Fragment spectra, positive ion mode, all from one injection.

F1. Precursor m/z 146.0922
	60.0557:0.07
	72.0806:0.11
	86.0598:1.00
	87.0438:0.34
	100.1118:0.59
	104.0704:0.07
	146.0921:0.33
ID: C5H12N3O2+; most likely C5H11N3O2 as [M+H]+. No structure assigned. Class: Carboxylic acids and derivatives. Estimated probability 0.99. Elutes at 1.1 min.
Possible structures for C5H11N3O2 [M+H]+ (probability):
30% 4-guanidinobutanoic acid, NC(N)=NCCCC(=O)O
18% 4-(hydrazinylmethylideneamino)butanoic acid, NN=CNCCCC(=O)O
52% other
Fragment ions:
146.0921 precursor
104.0704 C4H10NO2+ (loss of CH2N2)
87.0438 C4H7O2+ (loss of CH5N3)
86.0598 C4H8NO+ (loss of CH4N2O)
72.0806 C4H10N+ (loss of CH2N2O2)

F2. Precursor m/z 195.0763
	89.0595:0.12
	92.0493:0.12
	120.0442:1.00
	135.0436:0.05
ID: C9H11N2O3+; most likely C9H10N2O3 as [M+H]+. No structure assigned. Estimated probability 0.99. Elutes at 2.7 min.
Possible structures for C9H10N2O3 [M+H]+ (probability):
30% 4-Aminohippuric acid, Nc1ccc(C(=O)NCC(=O)O)cc1
5% 2-Aminohippuric acid, Nc1ccccc1C(=O)NCC(=O)O
65% other
Fragment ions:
135.0436 C8H7O2+ (loss of CH4N2O)
120.0442 C7H6NO+ (loss of C2H5NO2)
92.0493 C6H6N+

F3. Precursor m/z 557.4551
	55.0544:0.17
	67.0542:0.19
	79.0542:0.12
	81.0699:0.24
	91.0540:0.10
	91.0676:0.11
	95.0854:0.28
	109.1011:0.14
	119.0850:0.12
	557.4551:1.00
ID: The ion is C36H61O4+. Class: Fatty Acyls. Estimated probability 1.00. Elutes at 8.9 min.
Fragment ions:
557.4551 precursor
119.0850 C9H11+
109.1011 C8H13+
95.0854 C7H11+
91.0540 C7H7+
81.0699 C6H9+
79.0542 C6H7+
67.0542 C5H7+
55.0544 C4H7+

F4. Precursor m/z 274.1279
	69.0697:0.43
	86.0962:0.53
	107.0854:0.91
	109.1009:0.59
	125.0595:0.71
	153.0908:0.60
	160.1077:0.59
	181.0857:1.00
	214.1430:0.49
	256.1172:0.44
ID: C12H20NO6+; most likely C12H19NO6 as [M+H]+. No structure assigned. Class: Carboxylic acids and derivatives. Estimated probability 0.91. Elutes at 3.7 min.
Fragment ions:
256.1172 C12H18NO5+ (loss of H2O)
181.0857 C10H13O3+ (loss of C2H7NO3)
153.0908 C9H13O2+
125.0595 C7H9O2+
109.1009 C8H13+
107.0854 C8H11+
86.0962 C5H12N+
69.0697 C5H9+

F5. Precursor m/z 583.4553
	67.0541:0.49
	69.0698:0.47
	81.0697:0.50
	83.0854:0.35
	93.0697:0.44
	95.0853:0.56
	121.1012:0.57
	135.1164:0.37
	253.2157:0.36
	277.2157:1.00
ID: Best ion formula, uncertain: C34H63O7+. Another ion of the same compound would help confirm this. Estimated probability 0.71. Elutes at 8.2 min.
Fragment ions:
277.2157 C18H29O2+
253.2157 C16H29O2+
135.1164 C10H15+
121.1012 C9H13+
95.0853 C7H11+
93.0697 C7H9+
83.0854 C6H11+
81.0697 C6H9+
69.0698 C5H9+
67.0541 C5H7+

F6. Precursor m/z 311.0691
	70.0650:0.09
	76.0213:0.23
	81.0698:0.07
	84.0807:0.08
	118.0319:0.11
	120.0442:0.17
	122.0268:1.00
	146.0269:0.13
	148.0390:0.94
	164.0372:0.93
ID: C13H15N2O5S+; most likely C13H14N2O5S as [M+H]+. No structure assigned. Estimated probability 0.96. Elutes at 4.1 min.
Fragment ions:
164.0372 C5H10NO3S+
148.0390 C8H6NO2+
146.0269 C5H8NO2S+
122.0268 C3H8NO2S+
120.0442 C7H6NO+
118.0319 C4H8NOS+
84.0807 C5H10N+
81.0698 C6H9+
76.0213 C2H6NS+
70.0650 C4H8N+

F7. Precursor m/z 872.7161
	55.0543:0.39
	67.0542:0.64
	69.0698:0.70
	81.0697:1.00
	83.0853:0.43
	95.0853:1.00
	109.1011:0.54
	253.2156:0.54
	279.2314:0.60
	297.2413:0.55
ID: The ion is C50H98NO10+. Estimated probability 0.93. Elutes at 8.6 min.
Fragment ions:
297.2413 C18H33O3+
279.2314 C18H31O2+
253.2156 C16H29O2+
109.1011 C8H13+
95.0853 C7H11+
83.0853 C6H11+
81.0697 C6H9+
69.0698 C5H9+
67.0542 C5H7+
55.0543 C4H7+

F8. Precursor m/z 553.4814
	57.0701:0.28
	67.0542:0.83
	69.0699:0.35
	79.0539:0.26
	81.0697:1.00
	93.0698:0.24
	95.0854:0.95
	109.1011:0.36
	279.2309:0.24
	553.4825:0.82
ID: The ion is C34H65O5+. Estimated probability 0.95. Elutes at 9.2 min.
Fragment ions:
553.4825 precursor
279.2309 C18H31O2+
109.1011 C8H13+
95.0854 C7H11+
93.0698 C7H9+
81.0697 C6H9+
79.0539 C6H7+
69.0699 C5H9+
67.0542 C5H7+
57.0701 C4H9+

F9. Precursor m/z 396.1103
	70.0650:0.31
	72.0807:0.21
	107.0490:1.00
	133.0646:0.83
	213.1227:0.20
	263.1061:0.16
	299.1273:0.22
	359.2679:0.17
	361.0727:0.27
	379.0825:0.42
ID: The ion is C18H22NO7S+. Class: Furanoid lignans. Estimated probability 0.98. Elutes at 4.8 min.
Fragment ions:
361.0727 C18H17O6S+ (loss of H2O + NH3)
299.1273 C18H19O4+ (loss of H3NO3S)
133.0646 C9H9O+
107.0490 C7H7O+

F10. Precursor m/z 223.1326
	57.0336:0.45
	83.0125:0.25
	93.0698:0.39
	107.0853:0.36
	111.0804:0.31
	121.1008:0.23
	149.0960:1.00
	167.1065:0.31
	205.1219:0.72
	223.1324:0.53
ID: The ion is C13H19O3+. Estimated probability 1.00. Elutes at 5.2 min.
Fragment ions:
223.1324 precursor
205.1219 C13H17O2+ (loss of H2O)
167.1065 C10H15O2+ (loss of C3H4O)
149.0960 C10H13O+ (loss of C3H6O2)
121.1008 C9H13+
111.0804 C7H11O+
107.0853 C8H11+
93.0698 C7H9+
83.0125 C4H3O2+
57.0336 C3H5O+

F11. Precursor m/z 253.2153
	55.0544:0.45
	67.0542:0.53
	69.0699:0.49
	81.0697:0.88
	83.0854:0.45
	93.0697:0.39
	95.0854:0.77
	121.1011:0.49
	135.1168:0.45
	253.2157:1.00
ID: Level 3: related to FA 18:2;O, with -C2H4O (-44.0262 Da). Formula C16H28O2, [M+H]+. Elutes at 8.5 min.
Fragment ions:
253.2157 precursor
135.1168 C10H15+
121.1011 C9H13+
95.0854 C7H11+
93.0697 C7H9+
83.0854 C6H11+
81.0697 C6H9+
69.0699 C5H9+
67.0542 C5H7+
55.0544 C4H7+

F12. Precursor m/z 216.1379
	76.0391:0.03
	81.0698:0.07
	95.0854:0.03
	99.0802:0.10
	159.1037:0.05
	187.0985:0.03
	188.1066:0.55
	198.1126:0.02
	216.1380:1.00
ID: The ion is C14H18NO+. Estimated probability 0.99. Elutes at 4.5 min.
Possible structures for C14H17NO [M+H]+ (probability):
36% 6-ethoxy-2,3,4-trimethylquinoline, CCOc1ccc2nc(C)c(C)c(C)c2c1
19% 6-ethoxy-2,4,8-trimethylquinoline, CCOc1cc(C)c2nc(C)cc(C)c2c1
45% other
Fragment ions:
216.1380 precursor
188.1066 C12H14NO+ (loss of C2H4)
99.0802 C6H11O+
95.0854 C7H11+
81.0698 C6H9+

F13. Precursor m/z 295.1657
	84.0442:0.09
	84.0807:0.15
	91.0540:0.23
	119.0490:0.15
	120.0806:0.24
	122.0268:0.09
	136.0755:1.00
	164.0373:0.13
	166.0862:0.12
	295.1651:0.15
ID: C15H23N2O4+; most likely C15H22N2O4 as [M+H]+. No structure assigned. Estimated probability 0.72. Elutes at 3.6 min.
Fragment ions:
295.1651 precursor
166.0862 C9H12NO2+
136.0755 C8H10NO+
120.0806 C8H10N+
119.0490 C8H7O+
91.0540 C7H7+
84.0807 C5H10N+
84.0442 C4H6NO+

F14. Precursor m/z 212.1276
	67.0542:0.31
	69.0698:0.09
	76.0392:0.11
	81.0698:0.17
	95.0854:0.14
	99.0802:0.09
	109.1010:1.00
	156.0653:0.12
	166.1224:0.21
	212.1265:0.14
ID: The ion is C11H18NO3+. Estimated probability 0.99. Elutes at 4.4 min.
Fragment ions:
212.1265 precursor
166.1224 C10H16NO+ (loss of CH2O2)
156.0653 C7H10NO3+ (loss of C4H8)
109.1010 C8H13+
99.0802 C6H11O+
95.0854 C7H11+
81.0698 C6H9+
76.0392 C2H6NO2+
69.0698 C5H9+
67.0542 C5H7+

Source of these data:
Organism or sample type: Mus musculus
Mass spectrometer: Q Exactive
Extract: 70% methanol
Material: feces
Genotype: Baat knockout
Data set: BAAT knockout mouse metabolome
MassIVE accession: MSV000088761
